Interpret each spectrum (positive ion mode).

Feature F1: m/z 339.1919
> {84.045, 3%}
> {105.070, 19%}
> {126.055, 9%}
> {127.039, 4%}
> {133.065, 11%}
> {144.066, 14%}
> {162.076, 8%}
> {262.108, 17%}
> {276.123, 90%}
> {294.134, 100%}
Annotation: Fragments: 294.134 C15H20NO5+, 276.123 C15H18NO4+, 105.070 C8H9+. The ion is C17H27N2O5+. Elutes at 11.6 min.

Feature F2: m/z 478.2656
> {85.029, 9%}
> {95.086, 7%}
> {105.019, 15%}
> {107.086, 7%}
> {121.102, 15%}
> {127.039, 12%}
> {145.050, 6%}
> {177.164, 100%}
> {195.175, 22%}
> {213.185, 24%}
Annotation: Ion C22H40NO10+, likely [M+NH4]+ of C22H36O10; structure open. Elutes at 12.3 min.

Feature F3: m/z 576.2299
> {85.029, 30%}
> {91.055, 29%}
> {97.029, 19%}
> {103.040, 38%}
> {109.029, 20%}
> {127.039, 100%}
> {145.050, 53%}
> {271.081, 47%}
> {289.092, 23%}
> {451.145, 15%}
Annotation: Fragments: 145.050 C6H9O4+, 127.039 C6H7O3+. Ion C25H38NO14+, likely [M+NH4]+ of C25H34O14; structure open. Class: Saccharolipids. Elutes at 12.2 min.

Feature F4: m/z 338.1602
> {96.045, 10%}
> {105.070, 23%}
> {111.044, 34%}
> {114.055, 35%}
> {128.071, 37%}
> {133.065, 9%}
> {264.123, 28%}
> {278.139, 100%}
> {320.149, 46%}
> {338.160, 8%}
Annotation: The ion is C17H24NO6+. Elutes at 13.3 min.

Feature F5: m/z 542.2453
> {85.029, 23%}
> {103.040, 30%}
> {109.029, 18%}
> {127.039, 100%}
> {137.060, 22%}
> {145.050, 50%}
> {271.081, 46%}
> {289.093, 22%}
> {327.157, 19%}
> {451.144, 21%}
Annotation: Fragment formulas: 271.081 C12H15O7+, 145.050 C6H9O4+, 127.039 C6H7O3+, 103.040 C4H7O3+. Ion C22H40NO14+, likely [M+NH4]+ of C22H36O14; structure open. Elutes at 11.0 min.

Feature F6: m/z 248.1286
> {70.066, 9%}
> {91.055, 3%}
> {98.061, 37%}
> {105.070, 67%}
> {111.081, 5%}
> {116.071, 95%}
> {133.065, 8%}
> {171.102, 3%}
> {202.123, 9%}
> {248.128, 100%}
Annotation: Main product ions: 116.071 C5H10NO2+, 105.070 C8H9+. The ion is C14H18NO3+. Class: Carboxylic acids and derivatives. Elutes at 11.4 min.

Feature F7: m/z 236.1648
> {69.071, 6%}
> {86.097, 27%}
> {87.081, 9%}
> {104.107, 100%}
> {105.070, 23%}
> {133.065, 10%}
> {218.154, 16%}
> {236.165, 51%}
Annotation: Assigned ions: 218.154 C14H20NO+, 133.065 C9H9O+, 105.070 C8H9+, 104.107 C5H14NO+, 87.081 C5H11O+, 86.097 C5H12N+. Ion C14H22NO2+, likely [M+H]+ of C14H21NO2; structure open. Elutes at 12.1 min.
Chance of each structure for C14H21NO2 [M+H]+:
- 0.46 N-(5-hydroxypentyl)-3-phenylpropanamide, O=C(CCc1ccccc1)NCCCCCO
- 0.54 something else

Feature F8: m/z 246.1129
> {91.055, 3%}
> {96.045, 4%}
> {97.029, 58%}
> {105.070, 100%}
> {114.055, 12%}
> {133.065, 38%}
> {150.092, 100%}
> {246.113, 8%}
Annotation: The ion is C14H16NO3+. Elutes at 11.5 min.

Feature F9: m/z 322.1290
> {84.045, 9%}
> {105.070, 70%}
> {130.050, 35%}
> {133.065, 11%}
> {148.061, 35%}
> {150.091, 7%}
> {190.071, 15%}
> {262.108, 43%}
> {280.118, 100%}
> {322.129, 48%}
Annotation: Fragment formulas: 280.118 C14H18NO5+, 105.070 C8H9+. The ion is C16H20NO6+. Elutes at 11.9 min.

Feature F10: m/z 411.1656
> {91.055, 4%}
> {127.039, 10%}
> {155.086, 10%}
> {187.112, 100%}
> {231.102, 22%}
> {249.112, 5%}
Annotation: The ion is C20H27O9+. Elutes at 11.5 min.

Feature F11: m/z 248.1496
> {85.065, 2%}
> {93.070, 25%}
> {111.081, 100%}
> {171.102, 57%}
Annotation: Ion C11H22NO5+, likely [M+NH4]+ of C11H18O5; structure open. Class: Carboxylic acids and derivatives. Elutes at 11.3 min.
Chance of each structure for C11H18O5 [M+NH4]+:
- 0.06 [(2S,3R,6S)-3-acetyloxy-6-methyloxan-2-yl]methyl acetate, CC(=O)OCC1OC(C)CCC1OC(C)=O
- 0.03 CC(=O)OC1CC(C)OC(C)C1OC(C)=O (in silico)
- 0.03 [(2S,4R)-4-acetyloxy-6-methyloxan-2-yl]methyl acetate, CC(=O)OCC1CC(OC(C)=O)CC(C)O1
- 0.88 something else

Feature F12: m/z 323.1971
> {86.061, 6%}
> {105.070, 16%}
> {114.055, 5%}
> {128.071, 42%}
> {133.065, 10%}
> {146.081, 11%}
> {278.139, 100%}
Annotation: Fragments: 278.139 C15H20NO4+, 128.071 C6H10NO2+. Ion formula probably C17H27N2O4+. Elutes at 13.7 min.

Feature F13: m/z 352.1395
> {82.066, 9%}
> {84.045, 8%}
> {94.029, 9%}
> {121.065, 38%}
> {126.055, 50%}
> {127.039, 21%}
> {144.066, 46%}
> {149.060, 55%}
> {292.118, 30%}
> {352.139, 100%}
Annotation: The ion is C17H22NO7+. Elutes at 11.7 min.

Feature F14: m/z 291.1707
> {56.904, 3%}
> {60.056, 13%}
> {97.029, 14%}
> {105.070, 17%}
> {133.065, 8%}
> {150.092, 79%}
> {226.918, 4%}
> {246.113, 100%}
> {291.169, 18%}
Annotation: Ion formula probably C16H23N2O3+. Elutes at 11.5 min.
Chance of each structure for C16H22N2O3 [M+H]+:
- 0.11 CCOC(=O)c1c(C)n(C)c2ccc(O)c(CN(C)C)c12
- 0.89 something else

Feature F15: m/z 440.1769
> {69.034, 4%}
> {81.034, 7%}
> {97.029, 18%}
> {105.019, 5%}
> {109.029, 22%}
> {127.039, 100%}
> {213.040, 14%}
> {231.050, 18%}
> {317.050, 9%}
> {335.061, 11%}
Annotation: Peaks explained: 231.050 C9H11O7+, 127.039 C6H7O3+, 109.029 C6H5O2+. Ion C17H30NO12+, likely [M+NH4]+ of C17H26O12; structure open. Elutes at 11.6 min.

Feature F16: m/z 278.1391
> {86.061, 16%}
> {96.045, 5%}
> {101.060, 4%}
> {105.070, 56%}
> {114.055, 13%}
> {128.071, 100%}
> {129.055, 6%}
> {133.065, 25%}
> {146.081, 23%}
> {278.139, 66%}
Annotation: Fragments: 146.081 C6H12NO3+, 133.065 C9H9O+, 128.071 C6H10NO2+, 105.070 C8H9+. The ion is C15H20NO4+. Elutes at 13.6 min.

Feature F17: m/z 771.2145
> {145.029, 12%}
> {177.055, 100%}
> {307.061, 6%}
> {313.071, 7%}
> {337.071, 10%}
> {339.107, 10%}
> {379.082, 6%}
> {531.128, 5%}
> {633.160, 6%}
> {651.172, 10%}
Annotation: The ion is C37H39O18+. Class: Flavonoids. Elutes at 11.0 min.

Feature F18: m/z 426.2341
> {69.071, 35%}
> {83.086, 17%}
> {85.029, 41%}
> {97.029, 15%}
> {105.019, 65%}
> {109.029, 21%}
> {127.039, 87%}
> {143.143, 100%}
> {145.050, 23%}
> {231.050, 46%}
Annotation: Fragments: 143.143 C9H19O+, 127.039 C6H7O3+, 105.019 C3H5O4+. Ion C18H36NO10+, likely [M+NH4]+ of C18H32O10; structure open. Class: Fatty Acyls. Elutes at 11.7 min.

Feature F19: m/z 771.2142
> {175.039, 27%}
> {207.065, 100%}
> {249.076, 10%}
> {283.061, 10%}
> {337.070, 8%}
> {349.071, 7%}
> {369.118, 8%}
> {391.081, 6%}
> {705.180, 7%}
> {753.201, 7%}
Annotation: The ion is C37H39O18+. Class: Flavonoids. Elutes at 11.5 min.

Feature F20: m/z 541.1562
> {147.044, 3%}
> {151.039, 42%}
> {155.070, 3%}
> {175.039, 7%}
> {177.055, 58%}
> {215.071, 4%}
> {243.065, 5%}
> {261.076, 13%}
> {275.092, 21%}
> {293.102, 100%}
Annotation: Ion formula probably C24H29O14+. Elutes at 13.5 min.

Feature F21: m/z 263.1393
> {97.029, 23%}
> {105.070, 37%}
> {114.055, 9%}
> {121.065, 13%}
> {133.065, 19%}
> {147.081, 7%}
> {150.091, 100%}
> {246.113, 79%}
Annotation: The ion is C14H19N2O3+. Elutes at 11.5 min.

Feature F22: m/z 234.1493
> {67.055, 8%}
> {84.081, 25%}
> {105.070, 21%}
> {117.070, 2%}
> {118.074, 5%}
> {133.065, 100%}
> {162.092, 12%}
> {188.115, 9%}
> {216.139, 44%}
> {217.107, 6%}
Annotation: Fragment formulas: 216.139 C14H18NO+, 133.065 C9H9O+. The ion is C14H20NO2+. Elutes at 11.7 min.

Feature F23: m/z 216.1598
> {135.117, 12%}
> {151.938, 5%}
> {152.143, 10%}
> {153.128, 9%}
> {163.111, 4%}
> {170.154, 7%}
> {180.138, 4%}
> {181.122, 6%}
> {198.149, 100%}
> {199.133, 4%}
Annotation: Ion C11H22NO3+, likely [M+H]+ of C11H21NO3; structure open. Elutes at 13.2 min.
Chance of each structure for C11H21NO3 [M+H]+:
- 0.19 11-amino-11-oxoundecanoic acid, NC(=O)CCCCCCCCCC(=O)O (in silico)
- 0.03 11-amino-2-oxoundecanoic acid, NCCCCCCCCCC(=O)C(=O)O
- 0.78 something else

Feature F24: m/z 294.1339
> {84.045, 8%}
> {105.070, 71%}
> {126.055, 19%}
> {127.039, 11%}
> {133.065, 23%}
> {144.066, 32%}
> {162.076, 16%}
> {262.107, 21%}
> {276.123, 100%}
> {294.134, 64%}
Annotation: Peaks explained: 276.123 C15H18NO4+, 262.107 C14H16NO4+, 144.066 C6H10NO3+, 133.065 C9H9O+, 126.055 C6H8NO2+, 105.070 C8H9+. The ion is C15H20NO5+. Elutes at 11.6 min.

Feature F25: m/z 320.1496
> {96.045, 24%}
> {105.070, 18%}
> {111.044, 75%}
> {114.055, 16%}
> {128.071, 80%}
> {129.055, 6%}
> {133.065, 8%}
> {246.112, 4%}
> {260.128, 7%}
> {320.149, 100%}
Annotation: The ion is C17H22NO5+. Elutes at 13.4 min.

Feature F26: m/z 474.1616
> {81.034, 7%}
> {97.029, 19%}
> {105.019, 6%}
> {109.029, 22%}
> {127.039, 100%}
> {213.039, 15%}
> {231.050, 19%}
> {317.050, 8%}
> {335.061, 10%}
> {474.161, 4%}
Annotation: Fragment formulas: 231.050 C9H11O7+, 127.039 C6H7O3+, 109.029 C6H5O2+, 97.029 C5H5O2+. The ion is C20H28NO12+. Elutes at 12.5 min.

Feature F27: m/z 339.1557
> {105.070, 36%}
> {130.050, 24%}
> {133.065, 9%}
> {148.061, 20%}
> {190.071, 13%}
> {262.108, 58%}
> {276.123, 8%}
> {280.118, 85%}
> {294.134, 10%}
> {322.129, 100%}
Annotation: Ion C16H23N2O6+, likely [M+NH4]+ of C16H19NO6; structure open. Elutes at 11.9 min.

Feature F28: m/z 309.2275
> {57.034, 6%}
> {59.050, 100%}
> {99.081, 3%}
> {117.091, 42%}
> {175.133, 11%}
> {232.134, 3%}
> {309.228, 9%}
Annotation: The ion is C15H33O6+. Class: Organooxygen compounds. Elutes at 12.0 min.

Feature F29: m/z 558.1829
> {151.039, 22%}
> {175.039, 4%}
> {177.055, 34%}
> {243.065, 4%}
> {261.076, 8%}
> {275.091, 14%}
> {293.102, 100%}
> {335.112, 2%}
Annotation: Peaks explained: 293.102 C15H17O6+, 275.091 C15H15O5+, 177.055 C10H9O3+, 151.039 C8H7O3+. Ion C24H32NO14+, likely [M+NH4]+ of C24H28O14; structure open. Elutes at 13.5 min.

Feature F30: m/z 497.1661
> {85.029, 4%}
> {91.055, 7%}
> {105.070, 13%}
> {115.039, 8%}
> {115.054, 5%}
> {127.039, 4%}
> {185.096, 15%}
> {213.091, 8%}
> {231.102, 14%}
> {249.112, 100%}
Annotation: The ion is C23H29O12+. Elutes at 13.3 min.

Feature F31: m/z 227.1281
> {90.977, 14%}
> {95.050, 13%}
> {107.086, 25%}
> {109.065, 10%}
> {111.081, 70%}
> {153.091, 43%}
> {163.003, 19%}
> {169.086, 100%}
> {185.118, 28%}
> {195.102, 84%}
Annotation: Ion C12H19O4+, likely [M+H]+ of C12H18O4; structure open. Class: Keto acids and derivatives. Elutes at 11.4 min.

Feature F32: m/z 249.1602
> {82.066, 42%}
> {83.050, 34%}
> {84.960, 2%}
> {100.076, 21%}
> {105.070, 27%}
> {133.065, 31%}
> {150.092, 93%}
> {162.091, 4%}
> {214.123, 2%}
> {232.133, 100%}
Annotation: Peaks explained: 232.133 C14H18NO2+, 150.092 C9H12NO+. The ion is C14H21N2O2+. Elutes at 12.7 min.

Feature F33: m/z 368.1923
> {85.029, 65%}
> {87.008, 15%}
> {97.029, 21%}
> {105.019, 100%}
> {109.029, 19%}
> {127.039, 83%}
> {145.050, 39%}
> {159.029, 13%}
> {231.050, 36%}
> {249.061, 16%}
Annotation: Ion C15H30NO9+, likely [M+NH4]+ of C15H26O9; structure open. Class: Fatty Acyls. Elutes at 12.9 min.
Chance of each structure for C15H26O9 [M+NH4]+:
- 0.18 CCCCCCOC1OC(COC(=O)CC(=O)O)C(O)C(O)C1O (in silico)
- 0.82 something else

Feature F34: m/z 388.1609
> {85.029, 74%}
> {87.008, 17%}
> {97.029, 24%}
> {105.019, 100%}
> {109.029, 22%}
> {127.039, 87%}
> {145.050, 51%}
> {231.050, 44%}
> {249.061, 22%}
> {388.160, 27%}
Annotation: Ion C17H26NO9+, likely [M+NH4]+ of C17H22O9; structure open. Class: Organooxygen compounds. Elutes at 10.9 min.
Chance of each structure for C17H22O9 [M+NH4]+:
- 0.15 O=C(O)CC(=O)OCC1OC(OCCc2ccccc2)C(O)C(O)C1O (in silico)
- 0.85 something else

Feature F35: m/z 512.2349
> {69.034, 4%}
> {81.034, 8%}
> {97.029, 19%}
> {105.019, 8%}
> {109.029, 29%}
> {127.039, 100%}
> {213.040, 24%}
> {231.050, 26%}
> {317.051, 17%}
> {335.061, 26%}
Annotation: Ion C21H38NO13+, likely [M+NH4]+ of C21H34O13; structure open. Elutes at 12.9 min.

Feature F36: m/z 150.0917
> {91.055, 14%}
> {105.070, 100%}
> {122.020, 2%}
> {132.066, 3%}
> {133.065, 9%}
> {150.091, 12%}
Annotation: Main product ions: 133.065 C9H9O+, 105.070 C8H9+, 91.055 C7H7+. The ion is C9H12NO+. Class: Benzene and substituted derivatives. Elutes at 13.4 min.

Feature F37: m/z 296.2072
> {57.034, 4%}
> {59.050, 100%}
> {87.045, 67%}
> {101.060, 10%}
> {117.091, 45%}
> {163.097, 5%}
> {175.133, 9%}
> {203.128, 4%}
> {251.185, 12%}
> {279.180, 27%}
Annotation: Ion C13H30NO6+, likely [M+NH4]+ of C13H26O6; structure open. Elutes at 12.5 min.
Chance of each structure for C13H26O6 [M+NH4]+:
- 0.09 CC(O)COC(C)COC(C)COC(C)COC=O (in silico)
- 0.03 O=COCCCOCCCOCCCOCCCO (in silico)
- 0.03 CC(COC(C)COC(C)COC(C)CO)OC=O (in silico)
- 0.85 something else

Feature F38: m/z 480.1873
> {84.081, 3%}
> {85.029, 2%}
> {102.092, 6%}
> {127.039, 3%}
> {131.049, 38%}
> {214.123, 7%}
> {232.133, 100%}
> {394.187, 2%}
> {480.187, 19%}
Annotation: Fragments: 232.133 C14H18NO2+, 214.123 C14H16NO+, 131.049 C9H7O+. Formula only (level 4): ion C23H30NO10+; adduct uncertain. Elutes at 12.6 min.

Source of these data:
Sample origin: Piper methysticum
Mass spectrometer: Q Exactive
Material: leaf
Strain: Issa
Title: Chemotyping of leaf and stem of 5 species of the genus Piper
Tags: piper
